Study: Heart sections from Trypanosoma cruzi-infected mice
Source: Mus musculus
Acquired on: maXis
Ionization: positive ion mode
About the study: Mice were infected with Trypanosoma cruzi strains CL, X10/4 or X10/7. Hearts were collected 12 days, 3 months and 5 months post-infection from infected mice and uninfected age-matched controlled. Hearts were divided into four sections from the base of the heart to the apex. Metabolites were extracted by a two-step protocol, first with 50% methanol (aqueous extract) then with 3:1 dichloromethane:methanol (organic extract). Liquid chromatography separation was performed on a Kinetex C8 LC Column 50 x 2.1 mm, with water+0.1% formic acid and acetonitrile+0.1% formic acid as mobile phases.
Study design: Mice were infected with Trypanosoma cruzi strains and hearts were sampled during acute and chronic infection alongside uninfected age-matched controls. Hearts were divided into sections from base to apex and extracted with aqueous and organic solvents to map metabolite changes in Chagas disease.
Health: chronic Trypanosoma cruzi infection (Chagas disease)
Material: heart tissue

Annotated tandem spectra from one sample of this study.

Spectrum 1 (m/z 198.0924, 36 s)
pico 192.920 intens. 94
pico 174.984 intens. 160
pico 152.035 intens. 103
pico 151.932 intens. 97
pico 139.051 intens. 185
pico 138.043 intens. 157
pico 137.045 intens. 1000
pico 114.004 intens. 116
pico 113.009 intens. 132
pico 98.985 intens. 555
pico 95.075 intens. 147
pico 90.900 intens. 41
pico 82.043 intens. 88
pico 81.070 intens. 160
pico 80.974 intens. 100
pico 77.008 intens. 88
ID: Unassigned.

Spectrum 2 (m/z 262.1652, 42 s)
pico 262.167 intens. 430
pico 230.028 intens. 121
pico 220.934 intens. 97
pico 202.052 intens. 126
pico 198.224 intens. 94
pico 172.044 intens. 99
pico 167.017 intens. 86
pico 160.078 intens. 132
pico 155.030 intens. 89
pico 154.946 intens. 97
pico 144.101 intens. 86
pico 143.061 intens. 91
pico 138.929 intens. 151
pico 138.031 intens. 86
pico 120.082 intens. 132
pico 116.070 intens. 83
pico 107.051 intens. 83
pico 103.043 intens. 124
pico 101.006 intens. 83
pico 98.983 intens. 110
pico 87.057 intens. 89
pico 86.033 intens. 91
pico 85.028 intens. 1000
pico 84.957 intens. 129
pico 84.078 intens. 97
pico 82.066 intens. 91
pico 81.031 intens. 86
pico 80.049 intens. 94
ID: acylcarnitine; CAR 5:0;O; C12H23NO5; [M+H]+.
Peak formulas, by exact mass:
  m/z 262.167 C12H24NO5+ (precursor)
  m/z 144.101 C7H14NO2+
  m/z 120.082 C8H10N+
  m/z 116.070 C5H10NO2+
  m/z 85.028 C4H5O2+
  m/z 82.066 C5H8N+
  m/z 80.049 C5H6N+

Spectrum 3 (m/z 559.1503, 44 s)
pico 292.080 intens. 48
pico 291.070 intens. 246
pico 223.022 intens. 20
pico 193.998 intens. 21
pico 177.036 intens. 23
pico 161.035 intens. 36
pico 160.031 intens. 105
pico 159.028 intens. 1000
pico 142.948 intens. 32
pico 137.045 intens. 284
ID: Composition C20H24N8NaO10+; not identified further. Class: Purine nucleosides.
Possible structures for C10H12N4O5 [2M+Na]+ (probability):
  Inosine, O=c1nc[nH]c2c1ncn2C1OC(CO)C(O)C1O, p=0.30
  something else, p=0.70

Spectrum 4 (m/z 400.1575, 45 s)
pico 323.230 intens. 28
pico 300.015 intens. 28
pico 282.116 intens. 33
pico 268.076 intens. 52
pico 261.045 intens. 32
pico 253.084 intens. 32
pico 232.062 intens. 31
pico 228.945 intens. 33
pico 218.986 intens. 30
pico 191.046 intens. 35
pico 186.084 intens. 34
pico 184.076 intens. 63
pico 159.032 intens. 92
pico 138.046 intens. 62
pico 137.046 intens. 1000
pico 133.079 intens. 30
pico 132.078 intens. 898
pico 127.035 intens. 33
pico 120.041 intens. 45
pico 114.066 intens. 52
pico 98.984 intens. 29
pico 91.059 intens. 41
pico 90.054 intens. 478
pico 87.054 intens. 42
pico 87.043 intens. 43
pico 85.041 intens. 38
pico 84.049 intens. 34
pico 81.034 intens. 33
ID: Unassigned.

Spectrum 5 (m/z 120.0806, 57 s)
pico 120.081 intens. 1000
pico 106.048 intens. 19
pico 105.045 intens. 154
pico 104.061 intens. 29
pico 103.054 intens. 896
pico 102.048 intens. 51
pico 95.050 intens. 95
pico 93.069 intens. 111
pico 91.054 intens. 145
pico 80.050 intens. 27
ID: Composition C8H10N+; not identified further.
Peak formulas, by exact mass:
  m/z 120.081 C8H10N+ (precursor)
  m/z 103.054 C8H7+ loss of NH3
  m/z 93.069 C7H9+ loss of HCN
  m/z 91.054 C7H7+ loss of CH3N

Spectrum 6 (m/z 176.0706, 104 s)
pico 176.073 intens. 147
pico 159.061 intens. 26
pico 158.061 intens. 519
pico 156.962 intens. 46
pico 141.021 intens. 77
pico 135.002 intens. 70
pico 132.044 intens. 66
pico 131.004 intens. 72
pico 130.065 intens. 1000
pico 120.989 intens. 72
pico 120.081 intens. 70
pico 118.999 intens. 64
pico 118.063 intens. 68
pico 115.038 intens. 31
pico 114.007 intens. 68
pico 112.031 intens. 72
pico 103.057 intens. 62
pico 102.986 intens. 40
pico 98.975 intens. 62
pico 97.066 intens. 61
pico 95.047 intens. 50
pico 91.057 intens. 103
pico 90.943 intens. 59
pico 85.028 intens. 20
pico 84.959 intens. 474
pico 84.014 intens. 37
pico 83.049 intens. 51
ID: Ion C10H10NO2+, likely [M+H]+ of C10H9NO2; structure open.
Peak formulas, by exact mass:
  m/z 158.061 C10H8NO+ loss of H2O
  m/z 132.044 C8H6NO+ loss of C2H4O
  m/z 130.065 C9H8N+ loss of CH2O2
  m/z 120.081 C8H10N+ loss of C2O2
  m/z 83.049 C5H7O+ loss of C5H3NO

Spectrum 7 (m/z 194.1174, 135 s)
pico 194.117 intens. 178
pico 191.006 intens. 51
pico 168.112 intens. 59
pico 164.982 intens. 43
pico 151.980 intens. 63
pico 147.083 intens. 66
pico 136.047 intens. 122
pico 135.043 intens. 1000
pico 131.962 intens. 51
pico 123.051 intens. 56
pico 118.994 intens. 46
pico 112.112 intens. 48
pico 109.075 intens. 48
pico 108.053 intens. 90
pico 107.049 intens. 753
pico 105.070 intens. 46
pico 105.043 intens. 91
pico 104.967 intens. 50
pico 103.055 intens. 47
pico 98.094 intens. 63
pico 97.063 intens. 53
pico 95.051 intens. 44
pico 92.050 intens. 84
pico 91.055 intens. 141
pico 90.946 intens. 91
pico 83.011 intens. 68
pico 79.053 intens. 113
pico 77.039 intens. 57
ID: Composition C11H16NO2+; not identified further.
Peak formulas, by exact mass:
  m/z 194.117 C11H16NO2+ (precursor)
  m/z 135.043 C8H7O2+ loss of C3H9N
  m/z 112.112 C7H14N+ loss of C4H2O2
  m/z 107.049 C7H7O+ loss of C4H9NO
  m/z 105.070 C8H9+ loss of C3H7NO2
  m/z 103.055 C8H7+ loss of C3H9NO2
  m/z 95.051 C6H7O+ loss of C5H9NO
  m/z 92.050 C6H6N+
  m/z 91.055 C7H7+
  m/z 83.011 C4H3O2+
  m/z 77.039 C6H5+

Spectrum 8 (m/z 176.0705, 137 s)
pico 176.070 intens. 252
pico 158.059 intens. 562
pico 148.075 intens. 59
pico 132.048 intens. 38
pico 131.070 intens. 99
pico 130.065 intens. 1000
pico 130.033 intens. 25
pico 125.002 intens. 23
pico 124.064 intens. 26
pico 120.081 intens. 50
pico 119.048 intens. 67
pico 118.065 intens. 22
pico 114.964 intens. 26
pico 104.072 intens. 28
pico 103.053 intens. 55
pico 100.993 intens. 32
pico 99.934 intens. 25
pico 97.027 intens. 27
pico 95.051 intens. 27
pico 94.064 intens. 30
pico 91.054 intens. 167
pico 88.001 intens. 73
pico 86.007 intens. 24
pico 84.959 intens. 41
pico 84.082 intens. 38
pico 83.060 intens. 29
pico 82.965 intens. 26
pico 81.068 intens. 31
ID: Ion C10H10NO2+, likely [M+H]+ of C10H9NO2; structure open.
Peak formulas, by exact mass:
  m/z 176.070 C10H10NO2+ (precursor)
  m/z 158.059 C10H8NO+ loss of H2O
  m/z 148.075 C9H10NO+ loss of CO
  m/z 130.065 C9H8N+ loss of CH2O2
  m/z 120.081 C8H10N+ loss of C2O2
  m/z 119.048 C8H7O+ loss of C2H3NO
  m/z 103.053 C8H7+ loss of C2H3NO2
  m/z 91.054 C7H7+ loss of C3H3NO2

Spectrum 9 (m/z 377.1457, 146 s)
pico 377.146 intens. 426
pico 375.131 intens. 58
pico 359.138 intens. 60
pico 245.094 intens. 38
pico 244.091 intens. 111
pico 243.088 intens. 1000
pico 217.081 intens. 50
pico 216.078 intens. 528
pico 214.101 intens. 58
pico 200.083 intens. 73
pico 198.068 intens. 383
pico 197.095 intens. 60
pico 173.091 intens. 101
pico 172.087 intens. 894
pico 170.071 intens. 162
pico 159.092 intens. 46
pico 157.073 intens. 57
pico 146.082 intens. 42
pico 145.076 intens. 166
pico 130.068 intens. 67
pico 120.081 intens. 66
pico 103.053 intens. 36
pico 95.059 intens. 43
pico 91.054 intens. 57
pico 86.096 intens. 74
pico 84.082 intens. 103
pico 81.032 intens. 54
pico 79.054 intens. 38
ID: Formula C17H20N4O6, ion [M+H]+. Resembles Riboflavin (c1(=O)nc2n(CC(O)C(O)C(O)CO)c3cc(C)c(C)cc3nc-2c(=O)[nH]1) but not peak for peak; possibly an isomer. (Organoheterocyclic compounds / Pteridines and derivatives).
Peak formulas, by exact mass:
  m/z 377.146 C17H21N4O6+ (precursor)
  m/z 216.078 C11H10N3O2+
  m/z 172.087 C10H10N3+
  m/z 170.071 C10H8N3+
  m/z 145.076 C9H9N2+

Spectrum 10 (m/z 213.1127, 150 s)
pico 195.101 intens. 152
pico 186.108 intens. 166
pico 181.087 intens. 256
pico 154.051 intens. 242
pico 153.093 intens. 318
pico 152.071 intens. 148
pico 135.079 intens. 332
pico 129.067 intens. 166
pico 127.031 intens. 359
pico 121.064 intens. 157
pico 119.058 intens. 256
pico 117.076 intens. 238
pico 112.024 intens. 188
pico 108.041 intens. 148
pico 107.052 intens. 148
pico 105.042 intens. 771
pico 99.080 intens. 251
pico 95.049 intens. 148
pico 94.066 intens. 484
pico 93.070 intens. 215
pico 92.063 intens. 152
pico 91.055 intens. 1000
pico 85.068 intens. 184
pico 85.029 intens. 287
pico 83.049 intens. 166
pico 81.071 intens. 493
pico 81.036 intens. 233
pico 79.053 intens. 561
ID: Composition C11H17O4+; not identified further.
Peak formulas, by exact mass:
  m/z 195.101 C11H15O3+ loss of H2O
  m/z 181.087 C10H13O3+ loss of CH4O
  m/z 135.079 C9H11O+ loss of C2H6O3
  m/z 121.064 C8H9O+ loss of C3H8O3
  m/z 99.080 C6H11O+
  m/z 95.049 C6H7O+
  m/z 93.070 C7H9+
  m/z 91.055 C7H7+
  m/z 85.029 C4H5O2+
  m/z 83.049 C5H7O+
  m/z 81.071 C6H9+
  m/z 79.053 C6H7+

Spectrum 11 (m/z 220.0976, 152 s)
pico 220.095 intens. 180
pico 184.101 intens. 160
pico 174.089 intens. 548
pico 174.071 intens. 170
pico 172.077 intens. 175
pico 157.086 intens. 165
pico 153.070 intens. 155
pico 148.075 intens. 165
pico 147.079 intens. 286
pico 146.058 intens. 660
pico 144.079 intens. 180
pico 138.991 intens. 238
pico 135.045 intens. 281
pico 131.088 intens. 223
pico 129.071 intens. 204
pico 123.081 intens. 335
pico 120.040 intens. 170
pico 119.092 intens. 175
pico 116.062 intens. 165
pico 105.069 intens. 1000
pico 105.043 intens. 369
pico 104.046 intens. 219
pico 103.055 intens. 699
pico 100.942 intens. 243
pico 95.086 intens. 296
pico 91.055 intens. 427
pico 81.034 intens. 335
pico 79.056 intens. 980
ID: Composition C12H14NO3+; not identified further.
Peak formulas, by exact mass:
  m/z 220.095 C12H14NO3+ (precursor)
  m/z 172.077 C11H10NO+ loss of CH4O2
  m/z 148.075 C9H10NO+ loss of C3H4O2
  m/z 135.045 C8H7O2+ loss of C4H7NO
  m/z 129.071 C10H9+ loss of C2H5NO3
  m/z 123.081 C8H11O+ loss of C4H3NO2
  m/z 105.069 C8H9+
  m/z 103.055 C8H7+
  m/z 95.086 C7H11+
  m/z 91.055 C7H7+
  m/z 81.034 C5H5O+
  m/z 79.056 C6H7+

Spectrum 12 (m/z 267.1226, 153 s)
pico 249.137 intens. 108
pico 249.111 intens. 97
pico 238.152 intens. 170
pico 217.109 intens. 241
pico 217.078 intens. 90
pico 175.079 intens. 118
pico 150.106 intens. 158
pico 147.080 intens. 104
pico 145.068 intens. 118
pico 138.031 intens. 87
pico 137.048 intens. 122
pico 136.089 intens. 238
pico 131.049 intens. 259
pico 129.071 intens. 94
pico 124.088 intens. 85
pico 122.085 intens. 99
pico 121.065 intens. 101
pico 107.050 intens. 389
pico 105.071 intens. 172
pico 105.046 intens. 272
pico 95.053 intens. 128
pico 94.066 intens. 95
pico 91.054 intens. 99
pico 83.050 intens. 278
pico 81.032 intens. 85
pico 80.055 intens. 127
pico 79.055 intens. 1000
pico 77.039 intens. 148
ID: Composition C14H19O5+; not identified further.
Peak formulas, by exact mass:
  m/z 249.111 C14H17O4+ loss of H2O
  m/z 217.109 C10H17O5+ loss of C4H2
  m/z 147.080 C10H11O+
  m/z 131.049 C9H7O+
  m/z 129.071 C10H9+
  m/z 121.065 C8H9O+
  m/z 107.050 C7H7O+
  m/z 105.071 C8H9+
  m/z 91.054 C7H7+
  m/z 83.050 C5H7O+
  m/z 81.032 C5H5O+
  m/z 79.055 C6H7+
  m/z 77.039 C6H5+

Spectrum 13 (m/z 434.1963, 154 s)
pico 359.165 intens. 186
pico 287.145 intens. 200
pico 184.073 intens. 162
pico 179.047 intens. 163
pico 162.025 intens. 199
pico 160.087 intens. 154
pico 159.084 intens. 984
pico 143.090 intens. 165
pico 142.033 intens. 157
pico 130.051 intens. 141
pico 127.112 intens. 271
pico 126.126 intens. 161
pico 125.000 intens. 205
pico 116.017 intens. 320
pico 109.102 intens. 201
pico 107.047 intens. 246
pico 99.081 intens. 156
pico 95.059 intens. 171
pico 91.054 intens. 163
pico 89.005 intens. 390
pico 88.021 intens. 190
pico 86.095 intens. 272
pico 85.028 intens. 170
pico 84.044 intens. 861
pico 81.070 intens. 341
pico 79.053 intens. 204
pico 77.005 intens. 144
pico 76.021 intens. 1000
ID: Ion C18H32N3O7S+, likely [M+H]+ of C18H31N3O7S; structure open. Class: Carboxylic acids and derivatives.
Possible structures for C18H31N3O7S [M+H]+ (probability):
  CCCCCC(=O)CCSCC(NC(=O)CCC(N)C(=O)O)C(=O)NCC(=O)O (in silico), p=0.15
  CCCCCC(CC=O)SCC(NC(=O)CCC(N)C(=O)O)C(=O)NCC(=O)O, p=0.11
  something else, p=0.74
Peak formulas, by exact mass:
  m/z 359.165 C16H27N2O5S+ loss of C2H5NO2
  m/z 184.073 C7H10N3O3+
  m/z 159.084 C8H15OS+
  m/z 143.090 C8H15S+
  m/z 130.051 C5H8NO3+
  m/z 127.112 C8H15O+
  m/z 126.126 C8H16N+
  m/z 116.017 C4H6NOS+
  m/z 109.102 C8H13+
  m/z 99.081 C6H11O+
  m/z 91.054 C7H7+
  m/z 89.005 C3H5OS+
  m/z 88.021 C3H6NS+
  m/z 85.028 C4H5O2+
  m/z 84.044 C4H6NO+
  m/z 81.070 C6H9+
  m/z 79.053 C6H7+
  m/z 77.005 C2H5OS+
  m/z 76.021 C2H6NS+

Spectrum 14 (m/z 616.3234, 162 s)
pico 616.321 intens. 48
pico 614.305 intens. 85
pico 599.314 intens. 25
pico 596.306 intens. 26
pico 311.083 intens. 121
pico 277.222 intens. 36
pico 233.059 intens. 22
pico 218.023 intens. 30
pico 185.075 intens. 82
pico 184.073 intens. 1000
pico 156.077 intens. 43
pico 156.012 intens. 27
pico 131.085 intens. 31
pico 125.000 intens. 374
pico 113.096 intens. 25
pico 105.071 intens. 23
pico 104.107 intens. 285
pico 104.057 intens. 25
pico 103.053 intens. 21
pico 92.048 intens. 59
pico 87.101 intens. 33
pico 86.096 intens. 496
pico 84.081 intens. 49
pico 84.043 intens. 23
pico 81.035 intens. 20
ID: Composition C30H51NO10P+; not identified further. Class: Glycerophospholipids.
Possible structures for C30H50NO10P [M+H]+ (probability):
  CCCCCC(O)C=CC1C(=O)C=CC1CC=CCCCC(=O)OC(COC(C)=O)COP(=O)([O-])OCC[N+](C)(C)C, p=0.07
  CCCCCC(O)C=CC1C(=O)C=CC1CC=CCCCC(=O)OCC(COP(=O)([O-])OCC[N+](C)(C)C)OC(C)=O, p=0.06
  something else, p=0.87
Peak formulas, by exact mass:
  m/z 616.321 C30H51NO10P+ (precursor)
  m/z 184.073 C5H15NO4P+
  m/z 125.000 C2H6O4P+
  m/z 104.107 C5H14NO+
  m/z 86.096 C5H12N+
  m/z 84.081 C5H10N+

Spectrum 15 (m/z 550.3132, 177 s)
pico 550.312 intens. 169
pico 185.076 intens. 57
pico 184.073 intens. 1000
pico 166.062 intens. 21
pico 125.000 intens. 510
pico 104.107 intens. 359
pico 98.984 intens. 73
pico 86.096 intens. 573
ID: Composition C26H49NO9P+; not identified further. Class: Glycerophospholipids.
Peak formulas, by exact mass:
  m/z 550.312 C26H49NO9P+ (precursor)
  m/z 184.073 C5H15NO4P+
  m/z 125.000 C2H6O4P+
  m/z 104.107 C5H14NO+
  m/z 98.984 H4O4P+
  m/z 86.096 C5H12N+

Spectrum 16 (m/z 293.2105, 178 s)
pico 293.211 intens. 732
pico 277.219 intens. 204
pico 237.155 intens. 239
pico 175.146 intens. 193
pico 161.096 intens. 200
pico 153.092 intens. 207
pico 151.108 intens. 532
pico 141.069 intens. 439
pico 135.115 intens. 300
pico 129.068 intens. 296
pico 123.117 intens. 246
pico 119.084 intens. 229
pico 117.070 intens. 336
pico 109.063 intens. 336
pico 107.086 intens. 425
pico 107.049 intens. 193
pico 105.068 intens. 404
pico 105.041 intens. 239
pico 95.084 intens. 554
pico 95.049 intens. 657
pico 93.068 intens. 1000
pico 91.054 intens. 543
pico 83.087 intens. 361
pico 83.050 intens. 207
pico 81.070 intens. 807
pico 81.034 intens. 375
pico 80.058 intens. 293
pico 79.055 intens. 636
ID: Composition C18H29O3+; not identified further.
Peak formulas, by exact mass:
  m/z 293.211 C18H29O3+ (precursor)
  m/z 161.096 C11H13O+
  m/z 153.092 C9H13O2+
  m/z 141.069 C11H9+
  m/z 123.117 C9H15+
  m/z 117.070 C9H9+
  m/z 107.086 C8H11+
  m/z 107.049 C7H7O+
  m/z 95.084 C7H11+
  m/z 95.049 C6H7O+
  m/z 93.068 C7H9+
  m/z 91.054 C7H7+
  m/z 83.087 C6H11+
  m/z 83.050 C5H7O+
  m/z 81.070 C6H9+
  m/z 81.034 C5H5O+
  m/z 79.055 C6H7+

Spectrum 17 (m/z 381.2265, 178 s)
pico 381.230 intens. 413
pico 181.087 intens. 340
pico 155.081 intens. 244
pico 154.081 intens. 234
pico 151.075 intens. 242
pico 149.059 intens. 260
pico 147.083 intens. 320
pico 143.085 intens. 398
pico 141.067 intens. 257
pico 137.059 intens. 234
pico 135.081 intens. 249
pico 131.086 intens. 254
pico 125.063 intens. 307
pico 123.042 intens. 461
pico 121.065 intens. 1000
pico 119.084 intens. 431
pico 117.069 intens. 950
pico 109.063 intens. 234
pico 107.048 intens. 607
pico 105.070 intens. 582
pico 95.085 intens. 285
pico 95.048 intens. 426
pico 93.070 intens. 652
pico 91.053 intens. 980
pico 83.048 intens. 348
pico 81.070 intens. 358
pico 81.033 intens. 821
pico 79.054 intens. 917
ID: Composition C21H33O6+; not identified further.
Peak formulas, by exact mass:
  m/z 381.230 C21H33O6+ (precursor)
  m/z 181.087 C10H13O3+
  m/z 151.075 C9H11O2+
  m/z 149.059 C9H9O2+
  m/z 143.085 C11H11+
  m/z 137.059 C8H9O2+
  m/z 135.081 C9H11O+
  m/z 131.086 C10H11+
  m/z 121.065 C8H9O+
  m/z 117.069 C9H9+
  m/z 107.048 C7H7O+
  m/z 105.070 C8H9+
  m/z 95.085 C7H11+
  m/z 95.048 C6H7O+
  m/z 93.070 C7H9+
  m/z 91.053 C7H7+
  m/z 83.048 C5H7O+
  m/z 81.070 C6H9+
  m/z 81.033 C5H5O+
  m/z 79.054 C6H7+

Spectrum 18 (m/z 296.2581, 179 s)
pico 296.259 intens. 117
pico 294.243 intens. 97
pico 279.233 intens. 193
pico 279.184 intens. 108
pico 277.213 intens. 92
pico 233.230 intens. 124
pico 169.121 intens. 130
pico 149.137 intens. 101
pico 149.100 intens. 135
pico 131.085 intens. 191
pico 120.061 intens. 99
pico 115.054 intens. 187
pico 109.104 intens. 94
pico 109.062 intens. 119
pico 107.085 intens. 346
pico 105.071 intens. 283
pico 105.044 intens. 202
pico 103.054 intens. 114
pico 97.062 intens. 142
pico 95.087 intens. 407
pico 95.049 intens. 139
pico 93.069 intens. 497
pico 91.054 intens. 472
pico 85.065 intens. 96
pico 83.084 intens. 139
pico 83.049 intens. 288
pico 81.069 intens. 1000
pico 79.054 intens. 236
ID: Composition C18H34NO2+; not identified further.
Peak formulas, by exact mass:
  m/z 296.259 C18H34NO2+ (precursor)
  m/z 279.233 C18H31O2+ loss of NH3
  m/z 169.121 C10H17O2+
  m/z 131.085 C10H11+
  m/z 115.054 C9H7+
  m/z 107.085 C8H11+
  m/z 105.071 C8H9+
  m/z 103.054 C8H7+
  m/z 95.087 C7H11+
  m/z 95.049 C6H7O+
  m/z 93.069 C7H9+
  m/z 91.054 C7H7+
  m/z 85.065 C5H9O+
  m/z 83.084 C6H11+
  m/z 83.049 C5H7O+
  m/z 81.069 C6H9+
  m/z 79.054 C6H7+

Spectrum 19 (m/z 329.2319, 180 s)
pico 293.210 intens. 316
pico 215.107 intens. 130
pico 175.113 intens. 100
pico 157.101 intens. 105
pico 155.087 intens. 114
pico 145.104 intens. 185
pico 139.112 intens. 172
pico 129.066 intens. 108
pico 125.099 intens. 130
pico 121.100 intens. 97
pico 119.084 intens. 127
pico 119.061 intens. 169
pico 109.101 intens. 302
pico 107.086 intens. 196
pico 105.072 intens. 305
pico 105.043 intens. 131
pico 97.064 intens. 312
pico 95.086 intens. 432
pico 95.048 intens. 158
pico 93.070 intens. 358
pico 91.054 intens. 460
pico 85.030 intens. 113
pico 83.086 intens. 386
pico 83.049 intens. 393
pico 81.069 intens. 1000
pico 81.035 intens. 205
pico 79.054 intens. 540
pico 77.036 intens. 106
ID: Composition C18H33O5+; not identified further.
Peak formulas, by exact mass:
  m/z 293.210 C18H29O3+ loss of 2 H2O
  m/z 175.113 C12H15O+
  m/z 157.101 C12H13+
  m/z 155.087 C12H11+
  m/z 139.112 C9H15O+
  m/z 121.100 C9H13+
  m/z 109.101 C8H13+
  m/z 107.086 C8H11+
  m/z 97.064 C6H9O+
  m/z 95.086 C7H11+
  m/z 95.048 C6H7O+
  m/z 93.070 C7H9+
  m/z 91.054 C7H7+
  m/z 83.086 C6H11+
  m/z 83.049 C5H7O+
  m/z 81.069 C6H9+
  m/z 81.035 C5H5O+
  m/z 79.054 C6H7+

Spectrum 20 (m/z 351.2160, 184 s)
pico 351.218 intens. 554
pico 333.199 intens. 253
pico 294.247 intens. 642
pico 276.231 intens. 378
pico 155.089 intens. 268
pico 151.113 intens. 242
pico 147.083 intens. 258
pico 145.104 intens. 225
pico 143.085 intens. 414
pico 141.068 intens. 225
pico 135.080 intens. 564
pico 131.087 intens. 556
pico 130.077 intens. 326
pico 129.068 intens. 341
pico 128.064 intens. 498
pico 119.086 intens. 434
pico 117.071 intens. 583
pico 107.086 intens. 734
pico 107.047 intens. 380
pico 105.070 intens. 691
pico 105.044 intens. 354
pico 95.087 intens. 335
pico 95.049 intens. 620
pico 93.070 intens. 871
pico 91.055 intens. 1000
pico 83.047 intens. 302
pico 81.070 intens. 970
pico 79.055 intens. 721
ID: Ion C20H31O5+, likely [M+H]+ of C20H30O5; structure open.
Peak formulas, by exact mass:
  m/z 351.218 C20H31O5+ (precursor)
  m/z 151.113 C10H15O+
  m/z 143.085 C11H11+
  m/z 135.080 C9H11O+
  m/z 131.087 C10H11+
  m/z 119.086 C9H11+
  m/z 117.071 C9H9+
  m/z 107.086 C8H11+
  m/z 105.070 C8H9+
  m/z 95.087 C7H11+
  m/z 95.049 C6H7O+
  m/z 93.070 C7H9+
  m/z 91.055 C7H7+
  m/z 81.070 C6H9+
  m/z 79.055 C6H7+

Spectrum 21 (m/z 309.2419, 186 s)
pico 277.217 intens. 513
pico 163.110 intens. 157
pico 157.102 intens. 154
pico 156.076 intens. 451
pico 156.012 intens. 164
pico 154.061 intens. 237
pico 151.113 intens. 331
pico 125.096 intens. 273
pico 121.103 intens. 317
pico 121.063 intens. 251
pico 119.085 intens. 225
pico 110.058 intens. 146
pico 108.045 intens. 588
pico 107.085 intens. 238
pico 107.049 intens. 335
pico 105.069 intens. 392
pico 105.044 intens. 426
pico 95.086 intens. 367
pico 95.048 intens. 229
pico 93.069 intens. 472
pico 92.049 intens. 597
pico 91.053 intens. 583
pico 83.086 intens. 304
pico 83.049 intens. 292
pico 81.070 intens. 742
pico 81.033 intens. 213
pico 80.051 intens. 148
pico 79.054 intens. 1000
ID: Composition C19H33O3+; not identified further.
Peak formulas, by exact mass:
  m/z 277.217 C18H29O2+ loss of CH4O
  m/z 157.102 C12H13+
  m/z 151.113 C10H15O+
  m/z 125.096 C8H13O+
  m/z 121.103 C9H13+
  m/z 119.085 C9H11+
  m/z 107.085 C8H11+
  m/z 107.049 C7H7O+
  m/z 105.069 C8H9+
  m/z 95.086 C7H11+
  m/z 95.048 C6H7O+
  m/z 93.069 C7H9+
  m/z 91.053 C7H7+
  m/z 83.086 C6H11+
  m/z 83.049 C5H7O+
  m/z 81.070 C6H9+
  m/z 81.033 C5H5O+
  m/z 79.054 C6H7+

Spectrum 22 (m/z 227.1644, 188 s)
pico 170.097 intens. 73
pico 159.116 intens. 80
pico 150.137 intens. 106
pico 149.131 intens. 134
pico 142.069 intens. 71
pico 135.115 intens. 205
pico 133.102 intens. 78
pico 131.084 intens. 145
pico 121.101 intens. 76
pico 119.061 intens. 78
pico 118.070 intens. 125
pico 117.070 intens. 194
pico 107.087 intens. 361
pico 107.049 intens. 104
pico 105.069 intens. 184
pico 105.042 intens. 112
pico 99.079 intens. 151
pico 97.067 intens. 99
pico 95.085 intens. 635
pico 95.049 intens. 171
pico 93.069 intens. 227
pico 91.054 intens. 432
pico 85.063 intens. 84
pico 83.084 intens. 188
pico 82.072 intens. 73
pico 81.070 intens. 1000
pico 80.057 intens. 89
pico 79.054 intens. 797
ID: Composition C13H23O3+; not identified further.
Peak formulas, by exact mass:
  m/z 159.116 C12H15+ loss of CH8O3
  m/z 149.131 C11H17+ loss of C2H6O3
  m/z 135.115 C10H15+ loss of C3H8O3
  m/z 133.102 C10H13+ loss of C3H10O3
  m/z 131.084 C10H11+ loss of C3H12O3
  m/z 121.101 C9H13+
  m/z 117.070 C9H9+
  m/z 107.087 C8H11+
  m/z 107.049 C7H7O+
  m/z 105.069 C8H9+
  m/z 95.085 C7H11+
  m/z 95.049 C6H7O+
  m/z 93.069 C7H9+
  m/z 91.054 C7H7+
  m/z 83.084 C6H11+
  m/z 81.070 C6H9+
  m/z 79.054 C6H7+
